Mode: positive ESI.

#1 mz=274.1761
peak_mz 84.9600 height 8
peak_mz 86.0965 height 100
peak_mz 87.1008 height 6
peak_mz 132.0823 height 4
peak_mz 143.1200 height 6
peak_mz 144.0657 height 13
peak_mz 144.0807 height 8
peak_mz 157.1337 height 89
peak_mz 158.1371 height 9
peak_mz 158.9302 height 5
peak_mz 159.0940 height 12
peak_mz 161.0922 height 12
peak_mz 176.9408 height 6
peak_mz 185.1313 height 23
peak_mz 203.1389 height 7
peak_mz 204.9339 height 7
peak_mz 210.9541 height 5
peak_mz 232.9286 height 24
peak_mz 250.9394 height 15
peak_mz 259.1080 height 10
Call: Likely formula C12H23N3O4 ([M+H]+, ion C12H24N3O4+). Class: Polypeptides. Retention 1.2 min.
Possible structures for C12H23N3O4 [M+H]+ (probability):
  Leu-Ala-Ala, CC(C)CC(N)C(=O)NC(C)C(=O)NC(C)C(=O)O 0.27
  Ile-Ala-Ala, CCC(C)C(N)C(=O)NC(C)C(=O)NC(C)C(=O)O 0.11
  Ala-Ile-Ala, CCC(C)C(NC(=O)C(C)N)C(=O)NC(C)C(=O)O 0.06
  Ala-Leu-Ala, CC(C)CC(NC(=O)C(C)N)C(=O)NC(C)C(=O)O 0.04
  none of these 0.52
Peak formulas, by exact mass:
  203.1389 C9H19N2O3+ loss of C3H5NO
  161.0922 C6H13N2O3+ loss of C6H11NO
  157.1337 C8H17N2O+ loss of C4H7NO3
  144.0807 C10H10N+ loss of C2H14N2O4
  144.0657 C6H10NO3+ loss of C6H14N2O
  86.0965 C5H12N+ loss of C7H12N2O4

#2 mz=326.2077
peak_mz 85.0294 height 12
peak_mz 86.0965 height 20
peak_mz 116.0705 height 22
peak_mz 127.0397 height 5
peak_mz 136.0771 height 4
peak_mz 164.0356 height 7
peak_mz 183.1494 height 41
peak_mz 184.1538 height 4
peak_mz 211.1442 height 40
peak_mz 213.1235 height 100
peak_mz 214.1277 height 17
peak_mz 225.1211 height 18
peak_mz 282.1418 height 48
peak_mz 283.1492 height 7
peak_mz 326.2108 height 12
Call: Likely formula C16H27N3O4 ([M+H]+, ion C16H28N3O4+). Class: Polypeptides. Retention 1.2 min.
Possible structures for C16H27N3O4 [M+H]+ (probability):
  Ile-Pro-Pro, CCC(C)C(N)C(=O)N1CCCC1C(=O)N1CCCC1C(=O)O 0.24
  Leu-Pro-Pro, CC(C)CC(N)C(=O)N1CCCC1C(=O)N1CCCC1C(=O)O 0.21
  none of these 0.55
Peak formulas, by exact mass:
  326.2108 C16H28N3O4+ precursor
  213.1235 C10H17N2O3+ loss of C6H11NO
  211.1442 C11H19N2O2+ loss of C5H9NO2
  183.1494 C10H19N2O+ loss of C6H9NO3
  127.0397 C6H7O3+ loss of C10H21N3O
  116.0705 C5H10NO2+
  86.0965 C5H12N+
  85.0294 C4H5O2+

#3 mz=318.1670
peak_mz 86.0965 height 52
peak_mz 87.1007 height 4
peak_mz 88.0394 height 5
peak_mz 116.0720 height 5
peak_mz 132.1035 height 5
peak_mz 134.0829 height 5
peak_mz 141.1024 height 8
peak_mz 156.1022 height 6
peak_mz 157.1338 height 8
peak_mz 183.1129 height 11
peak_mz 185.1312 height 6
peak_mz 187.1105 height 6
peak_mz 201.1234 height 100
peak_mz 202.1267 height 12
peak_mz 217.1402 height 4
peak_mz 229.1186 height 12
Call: Likely formula C13H23N3O6 ([M+H]+, ion C13H24N3O6+). Class: Polypeptides. Retention 1.2 min.
Possible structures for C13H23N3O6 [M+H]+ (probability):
  Asp-Ile-Ala, CCC(C)C(NC(=O)C(N)CC(=O)O)C(=O)NC(C)C(=O)O 0.12
  Asp-Leu-Ala, CC(C)CC(NC(=O)C(N)CC(=O)O)C(=O)NC(C)C(=O)O 0.11
  none of these 0.77
Peak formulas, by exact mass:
  229.1186 C10H17N2O4+ loss of C3H7NO2
  201.1234 C9H17N2O3+ loss of C4H7NO3
  183.1129 C9H15N2O2+ loss of C4H9NO4
  157.1338 C8H17N2O+ loss of C5H7NO5
  156.1022 C8H14NO2+ loss of C5H10N2O4
  141.1024 C7H13N2O+ loss of C6H11NO5
  88.0394 C3H6NO2+
  86.0965 C5H12N+

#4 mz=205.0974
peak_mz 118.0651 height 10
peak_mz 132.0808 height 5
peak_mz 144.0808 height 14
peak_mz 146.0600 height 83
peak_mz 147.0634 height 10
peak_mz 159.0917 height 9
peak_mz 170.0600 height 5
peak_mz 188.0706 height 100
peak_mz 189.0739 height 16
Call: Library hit: Tryptophan; C11H12N2O2; [M+H]+; NC(Cc1c[nH]c2ccccc12)C(=O)O. The spectrum does not separate it from O=C(O)CNCc1c[nH]c2ccccc12. (Organoheterocyclic compounds > Indoles and derivatives). Retention 1.0 min.
Peak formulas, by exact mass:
  188.0706 C11H10NO2+ loss of NH3
  170.0600 C11H8NO+ loss of H2O + NH3
  159.0917 C10H11N2+ loss of CH2O2
  146.0600 C9H8NO+ loss of C2H5NO
  144.0808 C10H10N+ loss of CH3NO2
  132.0808 C9H10N+ loss of C2H3NO2
  118.0651 C8H8N+ loss of C3H5NO2

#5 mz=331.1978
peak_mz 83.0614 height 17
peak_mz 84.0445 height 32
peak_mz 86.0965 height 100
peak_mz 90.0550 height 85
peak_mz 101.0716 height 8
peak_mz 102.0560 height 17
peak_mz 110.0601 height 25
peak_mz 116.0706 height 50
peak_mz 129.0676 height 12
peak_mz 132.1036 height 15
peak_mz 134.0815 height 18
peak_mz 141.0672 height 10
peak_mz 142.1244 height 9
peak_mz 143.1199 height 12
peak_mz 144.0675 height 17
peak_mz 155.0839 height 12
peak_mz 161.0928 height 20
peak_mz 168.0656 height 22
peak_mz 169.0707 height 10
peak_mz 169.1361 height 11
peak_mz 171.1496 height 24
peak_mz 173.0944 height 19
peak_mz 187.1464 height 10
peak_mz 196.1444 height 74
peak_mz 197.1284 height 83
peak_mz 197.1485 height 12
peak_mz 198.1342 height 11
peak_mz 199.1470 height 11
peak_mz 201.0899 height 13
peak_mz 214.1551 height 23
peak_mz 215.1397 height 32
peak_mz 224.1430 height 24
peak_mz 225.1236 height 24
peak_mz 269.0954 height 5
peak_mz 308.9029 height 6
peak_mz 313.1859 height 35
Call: Likely formula C14H26N4O5 ([M+H]+, ion C14H27N4O5+). Retention 1.2 min.
Peak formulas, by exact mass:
  313.1859 C14H25N4O4+ loss of H2O
  225.1236 C11H17N2O3+ loss of C3H10N2O2
  215.1397 C10H19N2O3+ loss of C4H8N2O2
  214.1551 C10H20N3O2+ loss of C4H7NO3
  197.1284 C10H17N2O2+ loss of C4H10N2O3
  196.1444 C10H18N3O+ loss of C4H9NO4
  173.0944 C10H11N3+•
  171.1496 C9H19N2O+ loss of C5H8N2O4
  168.0656 C8H10NO3+ loss of C6H17N3O2
  161.0928 C6H13N2O3+ loss of C8H14N2O2
  144.0675 C9H8N2+•
  134.0815 C5H12NO3+ loss of C9H15N3O2
  116.0706 C5H10NO2+
  110.0601 C6H8NO+
  102.0560 C4H8NO2+
  101.0716 C4H9N2O+
  90.0550 C3H8NO2+
  86.0965 C5H12N+
  84.0445 C4H6NO+
  83.0614 C4H7N2+

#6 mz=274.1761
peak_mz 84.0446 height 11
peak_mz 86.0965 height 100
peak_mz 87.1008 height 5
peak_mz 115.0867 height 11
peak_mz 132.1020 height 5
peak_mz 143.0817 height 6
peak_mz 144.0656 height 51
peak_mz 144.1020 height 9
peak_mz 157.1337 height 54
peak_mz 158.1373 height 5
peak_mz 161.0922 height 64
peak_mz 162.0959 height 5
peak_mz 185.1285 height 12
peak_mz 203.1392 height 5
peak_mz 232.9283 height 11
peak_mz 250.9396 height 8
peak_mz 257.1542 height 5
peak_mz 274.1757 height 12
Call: Likely formula C12H23N3O4 ([M+H]+, ion C12H24N3O4+). Class: Carboxylic acids and derivatives. Retention 1.0 min.
Possible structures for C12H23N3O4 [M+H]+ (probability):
  COC(=O)C(CCC(N)=O)NC(=O)C(N)CC(C)C (in silico) 0.13
  CCC(C)C(N)C(=O)NC(CCC(N)=O)C(=O)OC (in silico) 0.05
  none of these 0.82
Peak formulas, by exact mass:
  274.1757 C12H24N3O4+ precursor
  203.1392 C9H19N2O3+ loss of C3H5NO
  185.1285 C9H17N2O2+ loss of C3H7NO2
  161.0922 C6H13N2O3+ loss of C6H11NO
  157.1337 C8H17N2O+ loss of C4H7NO3
  144.1020 C7H14NO2+ loss of C5H10N2O2
  144.0656 C6H10NO3+ loss of C6H14N2O
  143.0817 C6H11N2O2+ loss of C6H13NO2
  132.1020 C6H14NO2+ loss of C6H10N2O2
  115.0867 C5H11N2O+ loss of C7H13NO3
  86.0965 C5H12N+ loss of C7H12N2O4
  84.0446 C4H6NO+ loss of C8H18N2O3

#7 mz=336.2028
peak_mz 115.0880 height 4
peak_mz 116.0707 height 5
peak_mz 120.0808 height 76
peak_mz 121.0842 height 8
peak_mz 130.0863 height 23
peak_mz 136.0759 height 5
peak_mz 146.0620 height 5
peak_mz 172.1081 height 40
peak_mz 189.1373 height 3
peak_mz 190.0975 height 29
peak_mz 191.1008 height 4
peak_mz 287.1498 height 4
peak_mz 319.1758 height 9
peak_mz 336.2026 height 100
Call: Likely formula C16H25N5O3 ([M+H]+, ion C16H26N5O3+). Class: Carboxylic acids and derivatives. Retention 1.2 min.
Possible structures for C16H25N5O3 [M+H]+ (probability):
  COC(=O)C(CCCNC(=N)N)NC(=O)C(N)Cc1ccccc1 (in silico) 0.09
  N=C(N)NCCCCC(NC(=O)C(N)Cc1ccccc1)C(=O)O (in silico) 0.04
  none of these 0.87
Peak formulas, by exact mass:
  336.2026 C16H26N5O3+ precursor
  319.1758 C16H23N4O3+ loss of NH3
  287.1498 C15H19N4O2+ loss of CH7NO
  190.0975 C10H12N3O+ loss of C6H14N2O2
  189.1373 C12H17N2+ loss of C4H9N3O3
  172.1081 C7H14N3O2+ loss of C9H12N2O
  136.0759 C8H10NO+
  130.0863 C6H12NO2+
  120.0808 C8H10N+
  116.0707 C5H10NO2+

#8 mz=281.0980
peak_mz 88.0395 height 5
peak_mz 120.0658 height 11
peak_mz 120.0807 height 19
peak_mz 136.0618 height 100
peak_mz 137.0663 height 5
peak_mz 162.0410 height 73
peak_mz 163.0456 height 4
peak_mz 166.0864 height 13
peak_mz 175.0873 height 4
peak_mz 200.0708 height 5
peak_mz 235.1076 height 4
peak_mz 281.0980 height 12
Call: Likely formula C10H12N6O4 ([M+H]+, ion C10H13N6O4+). Retention 1.1 min.
Possible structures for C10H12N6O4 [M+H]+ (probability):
  3-hydroxy-2-(7H-purin-6-ylcarbamoylamino)butanoic acid, CC(O)C(NC(=O)Nc1ncnc2nc[nH]c12)C(=O)O 0.47
  none of these 0.53
Peak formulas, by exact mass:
  281.0980 C10H13N6O4+ precursor
  162.0410 C6H4N5O+ loss of C4H9NO3
  136.0618 C5H6N5+ loss of C5H7NO4
  120.0658 C4H10NO3+ loss of C6H3N5O
  88.0395 C3H6NO2+ loss of C7H7N5O2

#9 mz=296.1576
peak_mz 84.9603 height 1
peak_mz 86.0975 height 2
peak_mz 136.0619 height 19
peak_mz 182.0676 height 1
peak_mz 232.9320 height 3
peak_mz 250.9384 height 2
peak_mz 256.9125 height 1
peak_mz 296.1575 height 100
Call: Likely formula C12H23N3O4 ([M+Na]+, ion C12H23N3NaO4+). This ion alone may not settle the call. Retention 1.0 min.
Peak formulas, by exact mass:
  296.1575 C12H23N3NaO4+ precursor
  86.0975 C5H12N+

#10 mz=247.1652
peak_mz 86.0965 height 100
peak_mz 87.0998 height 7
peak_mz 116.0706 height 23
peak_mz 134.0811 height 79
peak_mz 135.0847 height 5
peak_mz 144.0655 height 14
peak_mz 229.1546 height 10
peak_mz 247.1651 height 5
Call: Likely formula C11H22N2O4 ([M+H]+, ion C11H23N2O4+). Class: Carboxylic acids and derivatives. Retention 1.0 min.
Possible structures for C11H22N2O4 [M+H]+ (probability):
  CCC(C)C(N)C(=O)NC(C(=O)OC)C(C)O (in silico) 0.10
  none of these 0.90
Peak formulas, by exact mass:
  247.1651 C11H23N2O4+ precursor
  229.1546 C11H21N2O3+ loss of H2O
  144.0655 C6H10NO3+ loss of C5H13NO
  134.0811 C5H12NO3+ loss of C6H11NO
  116.0706 C5H10NO2+ loss of C6H13NO2
  86.0965 C5H12N+ loss of C6H11NO4

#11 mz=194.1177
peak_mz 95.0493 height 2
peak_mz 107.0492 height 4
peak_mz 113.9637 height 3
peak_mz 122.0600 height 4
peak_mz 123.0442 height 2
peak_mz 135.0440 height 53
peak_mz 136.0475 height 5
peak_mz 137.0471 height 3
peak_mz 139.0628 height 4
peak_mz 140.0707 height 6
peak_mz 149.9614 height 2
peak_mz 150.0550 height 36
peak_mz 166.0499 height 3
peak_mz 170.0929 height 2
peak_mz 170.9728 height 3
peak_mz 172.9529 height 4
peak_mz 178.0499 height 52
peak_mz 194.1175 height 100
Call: Composition C11H16NO2+; not identified further. Retention 0.9 min.
Peak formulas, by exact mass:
  194.1175 C11H16NO2+ precursor
  150.0550 C8H8NO2+ loss of C3H8
  140.0707 C7H10NO2+ loss of C4H6
  135.0440 C8H7O2+ loss of C3H9N
  123.0442 C7H7O2+ loss of C4H9N
  122.0600 C7H8NO+ loss of C4H8O
  107.0492 C7H7O+ loss of C4H9NO
  95.0493 C6H7O+ loss of C5H9NO

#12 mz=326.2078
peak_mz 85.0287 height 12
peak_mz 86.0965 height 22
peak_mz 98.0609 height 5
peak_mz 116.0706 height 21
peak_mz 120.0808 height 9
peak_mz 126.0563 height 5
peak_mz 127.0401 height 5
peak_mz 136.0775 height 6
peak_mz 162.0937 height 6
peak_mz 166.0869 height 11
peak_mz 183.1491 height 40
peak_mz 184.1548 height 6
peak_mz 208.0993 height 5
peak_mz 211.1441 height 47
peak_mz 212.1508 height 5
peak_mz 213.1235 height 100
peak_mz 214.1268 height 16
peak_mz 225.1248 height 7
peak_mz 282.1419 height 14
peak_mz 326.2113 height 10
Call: Likely formula C16H27N3O4 ([M+H]+, ion C16H28N3O4+). Class: Polypeptides. Retention 0.9 min.
Possible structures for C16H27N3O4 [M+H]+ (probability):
  Ile-Pro-Pro, CCC(C)C(N)C(=O)N1CCCC1C(=O)N1CCCC1C(=O)O 0.47
  Leu-Pro-Pro, CC(C)CC(N)C(=O)N1CCCC1C(=O)N1CCCC1C(=O)O 0.32
  none of these 0.21
Peak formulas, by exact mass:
  326.2113 C16H28N3O4+ precursor
  225.1248 C11H17N2O3+ loss of C5H11NO
  213.1235 C10H17N2O3+ loss of C6H11NO
  211.1441 C11H19N2O2+ loss of C5H9NO2
  183.1491 C10H19N2O+ loss of C6H9NO3
  166.0869 C9H12NO2+ loss of C7H16N2O2
  127.0401 C6H7O3+ loss of C10H21N3O
  120.0808 C8H10N+
  116.0706 C5H10NO2+
  98.0609 C5H8NO+
  86.0965 C5H12N+
  85.0287 C4H5O2+

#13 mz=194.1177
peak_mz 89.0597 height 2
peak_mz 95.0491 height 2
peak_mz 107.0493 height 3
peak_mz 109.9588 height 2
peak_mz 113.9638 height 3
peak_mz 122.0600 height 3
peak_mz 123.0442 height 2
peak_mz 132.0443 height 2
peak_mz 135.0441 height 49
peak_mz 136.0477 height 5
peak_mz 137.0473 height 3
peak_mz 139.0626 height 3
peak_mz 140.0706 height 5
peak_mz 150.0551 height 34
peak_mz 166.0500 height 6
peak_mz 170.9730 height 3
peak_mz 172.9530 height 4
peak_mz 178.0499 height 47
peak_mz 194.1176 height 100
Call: Composition C11H16NO2+; not identified further. Retention 1.1 min.
Peak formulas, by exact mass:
  194.1176 C11H16NO2+ precursor
  150.0551 C8H8NO2+ loss of C3H8
  140.0706 C7H10NO2+ loss of C4H6
  135.0441 C8H7O2+ loss of C3H9N
  132.0443 C8H6NO+ loss of C3H10O
  123.0442 C7H7O2+ loss of C4H9N
  122.0600 C7H8NO+ loss of C4H8O
  107.0493 C7H7O+ loss of C4H9NO
  95.0491 C6H7O+ loss of C5H9NO

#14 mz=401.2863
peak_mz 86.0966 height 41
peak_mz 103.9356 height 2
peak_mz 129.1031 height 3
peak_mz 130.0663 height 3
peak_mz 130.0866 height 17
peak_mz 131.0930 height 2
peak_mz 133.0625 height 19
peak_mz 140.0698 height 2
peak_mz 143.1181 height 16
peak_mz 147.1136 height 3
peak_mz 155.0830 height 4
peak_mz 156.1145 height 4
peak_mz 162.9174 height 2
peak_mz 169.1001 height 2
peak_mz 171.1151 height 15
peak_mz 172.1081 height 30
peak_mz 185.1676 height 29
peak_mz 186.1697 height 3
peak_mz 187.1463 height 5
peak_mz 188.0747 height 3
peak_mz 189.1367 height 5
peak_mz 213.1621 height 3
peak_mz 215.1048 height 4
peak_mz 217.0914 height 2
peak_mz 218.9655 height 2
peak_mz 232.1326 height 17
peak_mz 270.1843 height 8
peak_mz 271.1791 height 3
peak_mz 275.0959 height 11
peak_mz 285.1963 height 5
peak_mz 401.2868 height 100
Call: Likely formula C18H36N6O4 ([M+H]+, ion C18H37N6O4+). Class: Polypeptides. Retention 1.1 min.
Peak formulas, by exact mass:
  401.2868 C18H37N6O4+ precursor
  285.1963 C16H23N5+•
  215.1048 C10H11N6+ loss of C8H26O4
  172.1081 C7H14N3O2+
  169.1001 C13H13+
  147.1136 C6H15N2O2+
  143.1181 C7H15N2O+
  140.0698 C7H10NO2+
  133.0625 C7H7N3+•
  131.0930 C4H11N4O+
  130.0866 C6H12NO2+
  130.0663 C9H8N+
  129.1031 C6H13N2O+
  86.0966 C5H12N+

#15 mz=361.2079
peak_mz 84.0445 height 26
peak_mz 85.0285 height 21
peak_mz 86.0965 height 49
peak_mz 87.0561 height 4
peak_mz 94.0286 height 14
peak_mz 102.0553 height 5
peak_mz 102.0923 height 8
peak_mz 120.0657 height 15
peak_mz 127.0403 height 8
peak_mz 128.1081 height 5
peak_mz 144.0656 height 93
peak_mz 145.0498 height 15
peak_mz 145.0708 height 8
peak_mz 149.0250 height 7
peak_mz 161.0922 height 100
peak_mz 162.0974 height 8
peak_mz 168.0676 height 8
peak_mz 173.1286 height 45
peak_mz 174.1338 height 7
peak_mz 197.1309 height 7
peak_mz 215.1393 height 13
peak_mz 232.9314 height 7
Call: Likely formula C15H28N4O6 ([M+H]+, ion C15H29N4O6+). Retention 1.2 min.
Peak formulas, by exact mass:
  215.1393 C10H19N2O3+ loss of C5H10N2O3
  173.1286 C8H17N2O2+ loss of C7H12N2O4
  161.0922 C6H13N2O3+
  144.0656 C6H10NO3+
  128.1081 C7H14NO+
  120.0657 C4H10NO3+
  102.0923 C5H12NO+
  102.0553 C4H8NO2+
  94.0286 C5H4NO+
  87.0561 C3H7N2O+
  86.0965 C5H12N+
  85.0285 C4H5O2+
  84.0445 C4H6NO+

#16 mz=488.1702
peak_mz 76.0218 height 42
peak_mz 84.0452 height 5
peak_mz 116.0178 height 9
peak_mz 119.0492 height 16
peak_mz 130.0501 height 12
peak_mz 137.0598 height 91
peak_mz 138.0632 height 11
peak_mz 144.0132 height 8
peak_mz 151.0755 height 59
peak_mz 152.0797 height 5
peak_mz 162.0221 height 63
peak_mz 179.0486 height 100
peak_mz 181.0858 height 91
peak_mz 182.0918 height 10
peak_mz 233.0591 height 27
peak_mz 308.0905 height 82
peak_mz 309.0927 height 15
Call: Likely formula C20H29N3O9S ([M+H]+, ion C20H30N3O9S+). Class: Carboxylic acids and derivatives. Retention 1.1 min.
Possible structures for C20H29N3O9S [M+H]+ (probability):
  COc1cc(C(CCO)SCC(NC(=O)CCC(N)C(=O)O)C(=O)NCC(=O)O)ccc1O (in silico) 0.18
  COc1cc(CC(CO)SCC(NC(=O)CCC(N)C(=O)O)C(=O)NCC(=O)O)ccc1O 0.06
  none of these 0.76
Peak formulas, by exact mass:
  181.0858 C10H13O3+
  162.0221 C5H8NO3S+
  151.0755 C9H11O2+
  144.0132 CH6NO7+
  137.0598 C8H9O2+
  130.0501 C5H8NO3+
  119.0492 C8H7O+
  84.0452 C4H6NO+
  76.0218 C2H6NS+

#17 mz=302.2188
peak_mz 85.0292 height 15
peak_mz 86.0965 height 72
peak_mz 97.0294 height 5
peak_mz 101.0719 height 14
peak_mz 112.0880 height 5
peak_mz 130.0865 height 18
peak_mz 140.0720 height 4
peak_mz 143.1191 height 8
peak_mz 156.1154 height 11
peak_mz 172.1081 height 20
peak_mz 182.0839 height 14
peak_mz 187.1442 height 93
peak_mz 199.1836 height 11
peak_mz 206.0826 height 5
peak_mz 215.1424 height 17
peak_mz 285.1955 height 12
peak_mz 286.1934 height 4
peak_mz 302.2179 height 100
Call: Tentative composition C13H28N5O3+. Retention 1.2 min.
Peak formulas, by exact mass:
  302.2179 C13H28N5O3+ precursor
  215.1424 C13H17N3+•
  187.1442 C9H19N2O2+ loss of C4H9N3O
  172.1081 C7H14N3O2+ loss of C6H14N2O
  143.1191 C7H15N2O+ loss of C6H13N3O2
  130.0865 C6H12NO2+ loss of C7H16N4O
  101.0719 C4H9N2O+
  97.0294 C5H5O2+
  86.0965 C5H12N+
  85.0292 C4H5O2+

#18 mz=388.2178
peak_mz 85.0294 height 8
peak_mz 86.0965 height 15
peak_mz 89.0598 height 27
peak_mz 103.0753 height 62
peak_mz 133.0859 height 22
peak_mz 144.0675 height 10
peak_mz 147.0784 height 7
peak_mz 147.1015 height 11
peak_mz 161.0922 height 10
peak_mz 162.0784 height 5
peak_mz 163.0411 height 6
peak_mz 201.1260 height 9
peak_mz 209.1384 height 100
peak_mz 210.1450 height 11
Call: Likely formula C15H30O10 ([M+NH4]+, ion C15H34NO10+). Class: Organooxygen compounds. Retention 1.2 min.
Possible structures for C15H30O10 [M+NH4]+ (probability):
  COCCOCCOCCOCCOC1OC(CO)C(O)C(O)C1O (in silico) 0.22
  none of these 0.78
Peak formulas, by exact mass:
  209.1384 C9H21O5+ loss of C6H13NO5
  201.1260 C14H17O+ loss of CH17NO9
  147.1015 C7H15O3+
  133.0859 C6H13O3+
  103.0753 C5H11O2+
  89.0598 C4H9O2+
  85.0294 C4H5O2+

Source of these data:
Organism: Zea mays
Mass spectrometer: Q-Exactive
Preparation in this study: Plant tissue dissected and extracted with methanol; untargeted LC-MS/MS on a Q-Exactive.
Treatment: untreated control
Extract: methanol
Material: corn plant tissue
Study: Corn-Bacillus Interaction V
